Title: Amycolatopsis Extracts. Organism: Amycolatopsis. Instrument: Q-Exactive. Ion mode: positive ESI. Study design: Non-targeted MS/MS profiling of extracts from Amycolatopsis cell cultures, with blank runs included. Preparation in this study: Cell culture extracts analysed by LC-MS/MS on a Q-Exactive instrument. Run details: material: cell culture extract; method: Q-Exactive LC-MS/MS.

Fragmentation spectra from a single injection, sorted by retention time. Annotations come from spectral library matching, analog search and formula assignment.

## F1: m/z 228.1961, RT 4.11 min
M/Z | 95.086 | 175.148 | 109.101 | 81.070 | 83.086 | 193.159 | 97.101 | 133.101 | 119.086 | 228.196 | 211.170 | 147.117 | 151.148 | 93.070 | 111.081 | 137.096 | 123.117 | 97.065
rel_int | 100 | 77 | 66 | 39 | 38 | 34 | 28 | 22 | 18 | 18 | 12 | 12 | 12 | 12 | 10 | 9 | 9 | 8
label | C7H11+ | C13H19+ | C8H13+ | C6H9+ | C6H11+ | C13H21O+ | C7H13+ | C10H13+ | C9H11+ | precursor | C13H23O2+ | C11H15+ | C11H19+ | C7H9+ | C7H11O+ | - | C9H15+ | C6H9O+
-> The ion is C13H26NO2+. Class: Fatty Acyls.

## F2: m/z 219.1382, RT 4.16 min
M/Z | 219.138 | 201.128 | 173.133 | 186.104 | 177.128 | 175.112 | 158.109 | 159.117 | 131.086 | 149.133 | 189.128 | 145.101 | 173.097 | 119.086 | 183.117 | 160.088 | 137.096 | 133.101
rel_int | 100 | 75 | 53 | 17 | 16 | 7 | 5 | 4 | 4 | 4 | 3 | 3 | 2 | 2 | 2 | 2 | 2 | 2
label | precursor | C14H17O+ | C13H17+ | C13H14O+• | C12H17O+ | C12H15O+ | - | C12H15+ | C10H11+ | C11H17+ | - | - | - | - | - | - | - | -
-> The ion is C14H19O2+. Class: Indanes.

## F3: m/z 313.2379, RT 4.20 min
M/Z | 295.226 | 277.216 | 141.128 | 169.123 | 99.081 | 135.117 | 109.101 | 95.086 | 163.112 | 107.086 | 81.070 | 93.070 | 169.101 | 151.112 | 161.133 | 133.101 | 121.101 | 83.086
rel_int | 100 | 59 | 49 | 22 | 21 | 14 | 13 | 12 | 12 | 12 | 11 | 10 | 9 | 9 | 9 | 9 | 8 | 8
label | C18H31O3+ | C18H29O2+ | - | C10H17O2+ | C6H11O+ | C10H15+ | C8H13+ | C7H11+ | C11H15O+ | C8H11+ | C6H9+ | C7H9+ | - | C10H15O+ | C12H17+ | C10H13+ | C9H13+ | C6H11+
-> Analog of FA 18:2;O; mass difference +15.9949, +O. Likely C18H32O4, observed as [M+H]+. The scaffold is a hypothesis.

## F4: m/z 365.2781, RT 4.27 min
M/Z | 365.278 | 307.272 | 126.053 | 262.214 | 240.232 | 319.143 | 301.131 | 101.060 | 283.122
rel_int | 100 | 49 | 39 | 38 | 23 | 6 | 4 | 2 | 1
label | precursor | C17H36N2NaO+ | C4H9NNaO2+ | C15H29NNaO+ | C15H30NO+ | - | - | C5H9O2+ | -
-> Lauramidopropyl betaine, CCCCCCCCCCCC(=O)NCCC[N+](C)(C)CC(=O)[O-] or a close isomer (C19H38N2O3, [M+Na]+). Class: Carboxylic acids and derivatives.
Chance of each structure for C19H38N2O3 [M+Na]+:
- 0.94 Lauramidopropyl betaine, CCCCCCCCCCCC(=O)NCCC[N+](C)(C)CC(=O)[O-]
- 0.06 none of these

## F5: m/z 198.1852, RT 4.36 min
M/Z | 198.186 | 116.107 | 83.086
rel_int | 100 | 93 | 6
label | precursor | C6H14NO+ | C6H11+
-> Ion C12H24NO+, likely [M+H]+ of C12H23NO; structure open.
Chance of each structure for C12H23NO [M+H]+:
- 0.45 N-cyclohexylhexanamide, CCCCCC(=O)NC1CCCCC1
- 0.55 none of these

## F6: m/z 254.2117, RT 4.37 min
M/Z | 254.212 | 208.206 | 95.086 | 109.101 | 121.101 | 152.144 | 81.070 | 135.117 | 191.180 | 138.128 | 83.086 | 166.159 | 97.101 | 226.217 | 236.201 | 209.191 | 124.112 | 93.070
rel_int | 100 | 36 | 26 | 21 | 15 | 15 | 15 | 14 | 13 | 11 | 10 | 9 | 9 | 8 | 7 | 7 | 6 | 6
label | precursor | C14H26N+ | C7H11+ | C8H13+ | C9H13+ | C10H18N+ | C6H9+ | C10H15+ | C14H23+ | C9H16N+ | C6H11+ | C11H20N+ | C7H13+ | C14H28NO+ | C15H26NO+ | C14H25O+ | C8H14N+ | C7H9+
-> The ion is C15H28NO2+.

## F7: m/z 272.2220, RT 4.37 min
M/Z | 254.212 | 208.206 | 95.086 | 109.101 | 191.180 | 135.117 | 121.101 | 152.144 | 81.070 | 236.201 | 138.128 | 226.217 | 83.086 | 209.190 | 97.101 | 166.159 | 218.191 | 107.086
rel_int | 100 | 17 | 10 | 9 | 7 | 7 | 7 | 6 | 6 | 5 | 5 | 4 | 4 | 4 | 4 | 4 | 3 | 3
label | C15H28NO2+ | C14H26N+ | C7H11+ | C8H13+ | C14H23+ | C10H15+ | C9H13+ | C10H18N+ | C6H9+ | C15H26NO+ | C9H16N+ | C14H28NO+ | C6H11+ | C14H25O+ | - | - | - | -
-> Ion C15H30NO3+, likely [M+H]+ of C15H29NO3; structure open.
Chance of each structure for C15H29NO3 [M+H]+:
- 0.16 15-amino-15-oxopentadecanoic acid, NC(=O)CCCCCCCCCCCCCC(=O)O (in silico)
- 0.84 none of these

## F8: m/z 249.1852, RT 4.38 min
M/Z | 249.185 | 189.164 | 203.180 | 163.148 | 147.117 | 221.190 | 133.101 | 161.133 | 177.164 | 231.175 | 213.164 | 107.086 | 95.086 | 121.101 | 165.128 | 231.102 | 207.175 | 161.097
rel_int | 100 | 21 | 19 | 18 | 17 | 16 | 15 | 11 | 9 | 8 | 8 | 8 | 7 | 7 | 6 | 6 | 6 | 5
label | precursor | C14H21+ | C15H23+ | C12H19+ | C11H15+ | C15H25O+ | C10H13+ | C12H17+ | C13H21+ | C16H23O+ | C16H21+ | C8H11+ | C7H11+ | C9H13+ | C11H17O+ | - | C14H23O+ | C11H13O+
-> The ion is C16H25O2+.

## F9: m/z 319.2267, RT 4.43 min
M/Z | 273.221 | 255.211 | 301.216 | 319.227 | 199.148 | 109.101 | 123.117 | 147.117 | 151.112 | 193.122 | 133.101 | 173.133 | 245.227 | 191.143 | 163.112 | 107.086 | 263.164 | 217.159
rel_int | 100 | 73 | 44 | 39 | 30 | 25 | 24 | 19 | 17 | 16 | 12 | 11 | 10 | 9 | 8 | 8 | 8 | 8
label | C19H29O+ | C19H27+ | C20H29O2+ | precursor | C15H19+ | C8H13+ | C9H15+ | C11H15+ | C10H15O+ | C12H17O2+ | C10H13+ | C13H17+ | C18H29+ | C13H19O+ | C11H15O+ | C8H11+ | C16H23O3+ | C15H21O+
-> The ion is C20H31O3+.

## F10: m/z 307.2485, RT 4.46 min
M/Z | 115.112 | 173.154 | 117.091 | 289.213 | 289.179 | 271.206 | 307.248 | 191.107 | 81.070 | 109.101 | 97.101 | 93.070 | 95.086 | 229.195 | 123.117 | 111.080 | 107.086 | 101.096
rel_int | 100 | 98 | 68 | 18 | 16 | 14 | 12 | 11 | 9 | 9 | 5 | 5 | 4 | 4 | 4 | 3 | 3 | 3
label | C7H15O+ | C10H21O2+ | C6H13O2+ | - | - | - | precursor | - | C6H9+ | C8H13+ | C7H13+ | C7H9+ | - | - | - | - | - | -
-> Ion C16H35O5+, likely [M+H]+ of C16H34O5; structure open. Class: Organooxygen compounds.

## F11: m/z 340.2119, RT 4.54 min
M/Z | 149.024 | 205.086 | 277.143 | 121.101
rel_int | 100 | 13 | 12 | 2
label | C8H5O3+ | - | C16H21O4+ | -
-> Ion C18H30NO5+, likely [M+NH4]+ of C18H26O5; structure open. Class: Benzene and substituted derivatives.

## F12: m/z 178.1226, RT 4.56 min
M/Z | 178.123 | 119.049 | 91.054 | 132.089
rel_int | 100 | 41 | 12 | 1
label | precursor | C8H7O+ | C7H7+ | -
-> The ion is C11H16NO+.

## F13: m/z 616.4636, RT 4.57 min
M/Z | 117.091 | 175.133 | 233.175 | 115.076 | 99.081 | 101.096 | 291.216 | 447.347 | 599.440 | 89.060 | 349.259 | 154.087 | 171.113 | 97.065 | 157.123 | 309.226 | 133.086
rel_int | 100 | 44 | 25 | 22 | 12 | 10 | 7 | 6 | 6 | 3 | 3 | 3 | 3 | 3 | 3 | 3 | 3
label | C6H13O2+ | C9H19O3+ | C12H25O4+ | C6H11O2+ | C6H11O+ | C6H13O+ | C15H31O5+ | - | C30H63O11+ | - | - | - | - | - | - | - | -
-> PPG (10), CC(O)COC(C)COC(C)COC(C)COC(C)COC(C)COC(C)COC(C)COC(C)COC(C)CO or a close isomer (C30H62O11, [M+NH4]+). Class: Organooxygen compounds.
Chance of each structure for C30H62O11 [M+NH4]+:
- 0.48 PPG (10), CC(O)COC(C)COC(C)COC(C)COC(C)COC(C)COC(C)COC(C)COC(C)COC(C)CO
- 0.10 CC(O)COC(C)COC(C)COC(C)COC(C)COCC(C)OCC(C)OCC(C)OCC(C)OCC(C)O
- 0.42 none of these

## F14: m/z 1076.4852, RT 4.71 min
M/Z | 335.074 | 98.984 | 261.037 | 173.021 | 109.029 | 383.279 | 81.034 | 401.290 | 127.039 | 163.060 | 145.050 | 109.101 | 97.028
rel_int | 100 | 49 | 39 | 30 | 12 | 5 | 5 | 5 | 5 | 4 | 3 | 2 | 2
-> No confident match or formula.

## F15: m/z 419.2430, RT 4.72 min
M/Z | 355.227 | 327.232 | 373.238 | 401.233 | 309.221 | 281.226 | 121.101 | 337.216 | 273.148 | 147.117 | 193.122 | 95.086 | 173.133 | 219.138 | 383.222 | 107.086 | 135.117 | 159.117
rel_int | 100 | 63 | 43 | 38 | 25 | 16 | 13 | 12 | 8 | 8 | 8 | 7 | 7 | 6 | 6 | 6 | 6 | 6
label | C23H31O3+ | C22H31O2+ | C23H33O4+ | C24H33O5+ | C22H29O+ | C21H29+ | C9H13+ | C23H29O2+ | C17H21O3+ | C11H15+ | C12H17O2+ | C7H11+ | C13H17+ | C14H19O2+ | C24H31O4+ | C8H11+ | C10H15+ | C12H15+
-> The ion is C24H35O6+.

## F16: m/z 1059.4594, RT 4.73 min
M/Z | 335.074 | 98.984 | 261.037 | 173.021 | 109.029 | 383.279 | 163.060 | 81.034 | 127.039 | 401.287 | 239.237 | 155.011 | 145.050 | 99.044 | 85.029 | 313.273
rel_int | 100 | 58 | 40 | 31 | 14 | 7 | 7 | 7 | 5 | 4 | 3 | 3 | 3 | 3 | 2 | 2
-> Unassigned.

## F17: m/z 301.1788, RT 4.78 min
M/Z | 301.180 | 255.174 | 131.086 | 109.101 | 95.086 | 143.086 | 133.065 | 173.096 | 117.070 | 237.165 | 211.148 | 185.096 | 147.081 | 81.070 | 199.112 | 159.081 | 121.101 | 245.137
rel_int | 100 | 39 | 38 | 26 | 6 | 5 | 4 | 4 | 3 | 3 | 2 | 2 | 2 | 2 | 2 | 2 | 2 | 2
label | precursor | C18H23O+ | C10H11+ | C8H13+ | C7H11+ | C11H11+ | C9H9O+ | C12H13O+ | C9H9+ | C18H21+ | C16H19+ | C13H13O+ | C10H11O+ | C6H9+ | C14H15O+ | C11H11O+ | C9H13+ | -
-> Ion C19H25O3+, likely [M+H]+ of C19H24O3; structure open. Class: Prenol lipids.
Chance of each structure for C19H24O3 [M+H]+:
- 0.49 Angustanoic acid G, CC(=O)c1ccc2c(c1)CCC1C(C)(C(=O)O)CCCC21C
- 0.51 none of these

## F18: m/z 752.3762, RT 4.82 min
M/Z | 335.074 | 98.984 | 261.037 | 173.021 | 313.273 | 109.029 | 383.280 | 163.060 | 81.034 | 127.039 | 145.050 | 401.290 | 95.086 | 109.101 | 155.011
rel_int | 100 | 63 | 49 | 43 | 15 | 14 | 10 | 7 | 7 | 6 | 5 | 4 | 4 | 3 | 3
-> No annotation.

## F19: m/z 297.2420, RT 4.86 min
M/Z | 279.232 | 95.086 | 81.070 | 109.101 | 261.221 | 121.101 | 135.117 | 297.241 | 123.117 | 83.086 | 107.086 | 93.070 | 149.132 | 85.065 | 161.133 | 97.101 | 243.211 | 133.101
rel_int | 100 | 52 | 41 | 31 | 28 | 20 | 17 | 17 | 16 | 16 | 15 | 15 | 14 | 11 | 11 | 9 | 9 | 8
label | C18H31O2+ | C7H11+ | C6H9+ | C8H13+ | C18H29O+ | C9H13+ | C10H15+ | precursor | C9H15+ | C6H11+ | C8H11+ | C7H9+ | C11H17+ | C5H9O+ | C12H17+ | C7H13+ | C18H27+ | C10H13+
-> The ion is C18H33O3+.

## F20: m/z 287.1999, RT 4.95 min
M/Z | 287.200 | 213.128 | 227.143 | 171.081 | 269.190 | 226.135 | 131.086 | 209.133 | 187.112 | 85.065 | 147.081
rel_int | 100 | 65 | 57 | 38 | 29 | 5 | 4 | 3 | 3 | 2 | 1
label | precursor | C15H17O+ | C16H19O+ | C12H11O+ | C19H25O+ | - | C10H11+ | C16H17+ | - | - | -
-> The ion is C19H27O2+.

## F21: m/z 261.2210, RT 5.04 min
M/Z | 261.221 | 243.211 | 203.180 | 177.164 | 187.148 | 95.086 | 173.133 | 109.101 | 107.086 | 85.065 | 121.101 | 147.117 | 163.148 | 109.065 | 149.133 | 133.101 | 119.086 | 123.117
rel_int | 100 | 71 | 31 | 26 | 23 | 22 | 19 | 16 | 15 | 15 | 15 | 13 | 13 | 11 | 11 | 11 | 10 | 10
label | precursor | C18H27+ | C15H23+ | C13H21+ | C14H19+ | C7H11+ | C13H17+ | C8H13+ | C8H11+ | C5H9O+ | C9H13+ | C11H15+ | C12H19+ | C7H9O+ | C11H17+ | C10H13+ | C9H11+ | C9H15+
-> The ion is C18H29O+.

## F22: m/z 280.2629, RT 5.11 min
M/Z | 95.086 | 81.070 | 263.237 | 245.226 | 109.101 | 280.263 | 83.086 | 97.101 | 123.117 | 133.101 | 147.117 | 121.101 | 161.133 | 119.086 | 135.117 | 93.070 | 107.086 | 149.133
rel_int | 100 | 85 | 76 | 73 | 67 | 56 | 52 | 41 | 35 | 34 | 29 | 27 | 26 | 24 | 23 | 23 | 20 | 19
label | C7H11+ | C6H9+ | C18H31O+ | C18H29+ | C8H13+ | precursor | C6H11+ | C7H13+ | C9H15+ | C10H13+ | C11H15+ | C9H13+ | - | C9H11+ | C10H15+ | C7H9+ | C8H11+ | C11H17+
-> The ion is C18H34NO+. Class: Fatty Acyls.

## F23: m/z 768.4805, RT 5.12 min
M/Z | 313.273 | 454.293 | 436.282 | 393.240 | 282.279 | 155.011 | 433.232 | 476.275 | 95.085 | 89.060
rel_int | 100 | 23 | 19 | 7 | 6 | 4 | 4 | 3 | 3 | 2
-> No annotation.

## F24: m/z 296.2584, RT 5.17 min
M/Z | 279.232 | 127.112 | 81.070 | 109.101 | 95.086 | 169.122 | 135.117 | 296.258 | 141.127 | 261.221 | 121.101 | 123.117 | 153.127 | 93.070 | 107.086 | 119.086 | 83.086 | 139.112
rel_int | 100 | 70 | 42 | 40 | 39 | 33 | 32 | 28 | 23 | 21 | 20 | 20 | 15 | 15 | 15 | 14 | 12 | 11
label | C18H31O2+ | C8H15O+ | C6H9+ | C8H13+ | C7H11+ | C10H17O2+ | C10H15+ | precursor | C9H17O+ | C18H29O+ | C9H13+ | C9H15+ | C10H17O+ | C7H9+ | C8H11+ | C9H11+ | C6H11+ | C9H15O+
-> The ion is C18H34NO2+.

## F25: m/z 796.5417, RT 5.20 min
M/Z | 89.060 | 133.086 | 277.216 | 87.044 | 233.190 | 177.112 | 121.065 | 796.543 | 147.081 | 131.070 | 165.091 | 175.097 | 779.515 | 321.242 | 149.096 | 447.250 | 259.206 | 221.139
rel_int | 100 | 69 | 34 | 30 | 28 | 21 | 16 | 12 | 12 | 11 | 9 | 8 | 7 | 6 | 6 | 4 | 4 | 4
label | C4H9O2+ | C6H13O3+ | C18H29O2+ | C4H7O2+ | C16H25O+ | C8H17O4+ | C8H9O+ | precursor | C10H11O+ | C6H11O3+ | C10H13O2+ | C8H15O4+ | C40H75O14+ | C20H33O3+ | C10H13O+ | - | - | -
-> Ion C40H78NO14+, likely [M+NH4]+ of C40H74O14; structure open.
Chance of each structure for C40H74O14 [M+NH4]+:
- 0.48 Triton X-100.13, CC(C)(C)CC(C)(C)c1ccc(OCCOCCOCCOCCOCCOCCOCCOCCOCCOCCOCCOCCOCCO)cc1
- 0.15 CCCCCCCCc1ccc(OCCOCCOCCOCCOCCOCCOCCOCCOCCOCCOCCOCCOCCO)cc1
- 0.37 none of these

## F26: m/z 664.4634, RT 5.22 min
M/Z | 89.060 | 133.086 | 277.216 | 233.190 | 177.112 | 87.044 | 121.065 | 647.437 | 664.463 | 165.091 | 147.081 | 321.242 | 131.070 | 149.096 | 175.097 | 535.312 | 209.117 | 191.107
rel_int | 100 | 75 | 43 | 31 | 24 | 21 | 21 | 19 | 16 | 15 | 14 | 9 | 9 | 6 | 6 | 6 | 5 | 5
label | C4H9O2+ | C6H13O3+ | C18H29O2+ | - | C8H17O4+ | C4H7O2+ | C8H9O+ | C34H63O11+ | precursor | C10H13O2+ | C10H11O+ | C20H33O3+ | C6H11O3+ | C10H13O+ | C8H15O4+ | - | C12H17O3+ | C12H15O2+
-> Level 3: related to the [M+NH4]+ ion of Nonoxynol-9, CCCCCCCCCc1ccc(OCCOCCOCCOCCOCCOCCOCCOCCOCCO)cc1, with +CH2O (+30.0106 Da). Ion C34H66NO11+, neutral C34H62O11. The link is tentative.

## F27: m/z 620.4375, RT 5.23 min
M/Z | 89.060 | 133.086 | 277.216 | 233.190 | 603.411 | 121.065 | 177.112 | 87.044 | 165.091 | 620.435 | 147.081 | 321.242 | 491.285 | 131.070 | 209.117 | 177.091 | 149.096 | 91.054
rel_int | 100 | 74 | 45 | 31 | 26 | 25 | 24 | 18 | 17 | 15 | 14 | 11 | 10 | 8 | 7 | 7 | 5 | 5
label | C4H9O2+ | C6H13O3+ | C18H29O2+ | C16H25O+ | C32H59O10+ | C8H9O+ | C8H17O4+ | C4H7O2+ | C10H13O2+ | precursor | C10H11O+ | C20H33O3+ | C24H43O10+ | C6H11O3+ | C12H17O3+ | C11H13O2+ | C10H13O+ | C7H7+
-> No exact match. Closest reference: Nonoxynol-9, CCCCCCCCCc1ccc(OCCOCCOCCOCCOCCOCCOCCOCCOCCO)cc1 ([M+NH4]+ 634.4525), shifted by -14.0157 (-CH2). Likely C32H58O10, observed as [M+NH4]+. Suggests one CH2 fewer (demethylated form or lower homolog). The formula is firmer than the structure.

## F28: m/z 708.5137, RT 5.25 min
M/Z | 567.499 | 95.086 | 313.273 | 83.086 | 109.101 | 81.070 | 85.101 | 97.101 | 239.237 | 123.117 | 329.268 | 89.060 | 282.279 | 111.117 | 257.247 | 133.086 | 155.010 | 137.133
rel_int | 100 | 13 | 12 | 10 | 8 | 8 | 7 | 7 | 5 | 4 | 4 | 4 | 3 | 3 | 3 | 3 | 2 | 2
label | C35H67O5+ | C7H11+ | C19H37O3+ | C6H11+ | C8H13+ | C6H9+ | C6H13+ | C7H13+ | C16H31O+ | C9H15+ | - | - | - | - | - | - | - | -
-> The ion is C37H75NO9P+. Class: Glycerophospholipids.

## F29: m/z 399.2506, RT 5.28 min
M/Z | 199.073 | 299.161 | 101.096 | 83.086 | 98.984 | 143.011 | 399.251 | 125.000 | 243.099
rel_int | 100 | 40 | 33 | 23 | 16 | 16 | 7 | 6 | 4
label | C6H16O5P+ | C12H28O6P+ | C6H13O+ | C6H11+ | H4O4P+ | C2H8O5P+ | precursor | C2H6O4P+ | C8H20O6P+
-> Level 2: Tri(butoxyethyl)phosphate | C18H39O7P | [M+H]+ | CCCCOCCOP(=O)(OCCOCCCC)OCCOCCCC. Compound class: Organic acids and derivatives / Organic phosphoric acids and derivatives.
